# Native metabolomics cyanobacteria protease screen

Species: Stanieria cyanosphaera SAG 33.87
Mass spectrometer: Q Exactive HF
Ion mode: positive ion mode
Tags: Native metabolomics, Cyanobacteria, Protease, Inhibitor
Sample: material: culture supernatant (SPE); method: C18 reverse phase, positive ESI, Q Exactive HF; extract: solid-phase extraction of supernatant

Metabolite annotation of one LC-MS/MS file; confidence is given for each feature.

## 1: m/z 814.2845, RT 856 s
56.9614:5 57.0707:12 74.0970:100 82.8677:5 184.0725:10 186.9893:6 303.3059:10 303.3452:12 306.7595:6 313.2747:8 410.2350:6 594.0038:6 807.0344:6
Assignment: No annotation.

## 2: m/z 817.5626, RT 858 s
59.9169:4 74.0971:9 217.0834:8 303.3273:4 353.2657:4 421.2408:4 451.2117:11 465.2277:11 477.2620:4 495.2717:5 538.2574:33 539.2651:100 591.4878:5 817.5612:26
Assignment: Unknown.

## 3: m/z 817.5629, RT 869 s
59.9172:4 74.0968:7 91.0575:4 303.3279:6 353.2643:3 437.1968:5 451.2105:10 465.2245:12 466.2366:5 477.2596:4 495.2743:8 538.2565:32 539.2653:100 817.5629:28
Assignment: No confident match or formula.

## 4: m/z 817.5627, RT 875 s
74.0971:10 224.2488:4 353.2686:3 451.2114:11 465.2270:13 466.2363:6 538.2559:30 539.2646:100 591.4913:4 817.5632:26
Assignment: Unknown.

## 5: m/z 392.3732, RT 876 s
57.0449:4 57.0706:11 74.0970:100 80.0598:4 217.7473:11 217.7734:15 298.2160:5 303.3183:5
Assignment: No confident match or formula.

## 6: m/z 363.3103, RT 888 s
57.0705:36[C4H9+] 71.0860:30[C5H11+] 76.9759:7 85.1015:19[C6H13+] 89.0602:100 133.0858:22 145.8298:7 205.8810:6 224.2347:7
Assignment: 3,6,9,12-Tetraoxatetracosan-1-ol, CCCCCCCCCCCCOCCOCCOCCOCCO or a close isomer (C20H42O5, [M+H]+). Class: Organooxygen compounds. Estimated probability 0.94.
Candidates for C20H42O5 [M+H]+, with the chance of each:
  3,6,9,12-Tetraoxatetracosan-1-ol, CCCCCCCCCCCCOCCOCCOCCOCCO, p=45%
  other, p=55%

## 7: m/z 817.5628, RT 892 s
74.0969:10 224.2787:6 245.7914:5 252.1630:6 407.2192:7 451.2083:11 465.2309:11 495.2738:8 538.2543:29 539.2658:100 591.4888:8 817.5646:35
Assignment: No confident match or formula.

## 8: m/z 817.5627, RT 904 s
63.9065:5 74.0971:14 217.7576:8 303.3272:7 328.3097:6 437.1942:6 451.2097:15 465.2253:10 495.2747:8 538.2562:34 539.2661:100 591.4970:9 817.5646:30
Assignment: Not annotated.

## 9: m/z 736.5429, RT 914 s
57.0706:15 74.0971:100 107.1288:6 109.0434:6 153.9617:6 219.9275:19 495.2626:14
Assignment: No confident match or formula.

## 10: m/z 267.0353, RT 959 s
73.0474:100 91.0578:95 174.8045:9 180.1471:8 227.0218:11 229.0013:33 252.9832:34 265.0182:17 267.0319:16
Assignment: Unassigned.

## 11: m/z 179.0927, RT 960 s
59.0498:2 68.0501:7[C4H6N+ (loss of C4H5N3O)] 95.0608:30[C5H7N2+ (loss of C3H4N2O)] 110.0718:3 120.0559:4[C6H6N3+ (loss of C2H5NO)] 137.0822:100[C6H9N4+ (loss of C2H2O)] 161.0817:3 179.0925:13[precursor]
Assignment: The ion is C8H11N4O+. Estimated probability 1.00.

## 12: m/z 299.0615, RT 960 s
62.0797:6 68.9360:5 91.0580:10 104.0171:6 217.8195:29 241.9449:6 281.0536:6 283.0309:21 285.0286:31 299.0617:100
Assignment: Not annotated.

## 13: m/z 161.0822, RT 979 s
54.0346:17[C3H4N+ (loss of C5H5N3)] 67.0297:11[C3H3N2+ (loss of C5H6N2)] 68.0501:42[C4H6N+ (loss of C4H3N3)] 69.0452:10[C3H5N2+ (loss of C5H4N2)] 79.0297:21[C4H3N2+ (loss of C4H6N2)] 93.0452:71[C5H5N2+ (loss of C3H4N2)] 95.0608:23[C5H7N2+ (loss of C3H2N2)] 96.0448:24 119.0609:20[C7H7N2+ (loss of CH2N2)] 120.0559:94[C6H6N3+ (loss of C2H3N)] 121.0635:27[C6H7N3+•] 133.0649:54 134.0716:21[C7H8N3+ (loss of HCN)] 161.0822:100[precursor]
Assignment: The ion is C8H9N4+. Estimated probability 1.00.

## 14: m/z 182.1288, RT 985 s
56.0503:10[C3H6N+ (loss of C6H10N2O)] 70.0657:7[C4H8N+ (loss of C5H8N2O)] 95.0608:5[C5H7N2+ (loss of C4H9NO)] 97.0762:6[C5H9N2+ (loss of C4H7NO)] 109.0767:5[C6H9N2+ (loss of C3H7NO)] 111.0920:9[C6H11N2+ (loss of C3H5NO)] 123.0920:9[C7H11N2+ (loss of C2H5NO)] 137.1077:7[C8H13N2+ (loss of CH3NO)] 140.0818:6[C6H10N3O+ (loss of C3H6)] 154.0652:6 164.1189:7[C9H14N3+ (loss of H2O)] 165.1019:5[C9H13N2O+ (loss of NH3)] 165.1384:5 182.1291:100[precursor]
Assignment: The ion is C9H16N3O+. Estimated probability 0.98.

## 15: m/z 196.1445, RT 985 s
56.0503:7[C3H6N+ (loss of C7H12N2O)] 70.0657:8[C4H8N+ (loss of C6H10N2O)] 78.0868:4 80.0091:4 82.0653:5[C5H8N+ (loss of C5H10N2O)] 97.0765:8[C5H9N2+ (loss of C5H9NO)] 111.0920:5[C6H11N2+ (loss of C4H7NO)] 137.1072:8[C8H13N2+ (loss of C2H5NO)] 139.0865:4[C7H11N2O+ (loss of C3H7N)] 178.0983:5 178.1334:6[C10H16N3+ (loss of H2O)] 196.1444:100[precursor]
Assignment: The ion is C10H18N3O+. Estimated probability 0.97.
Candidates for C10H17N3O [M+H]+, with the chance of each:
  CC12CN3CN(C1)CC(C)(C3)C2=NO, p=32%
  other, p=68%
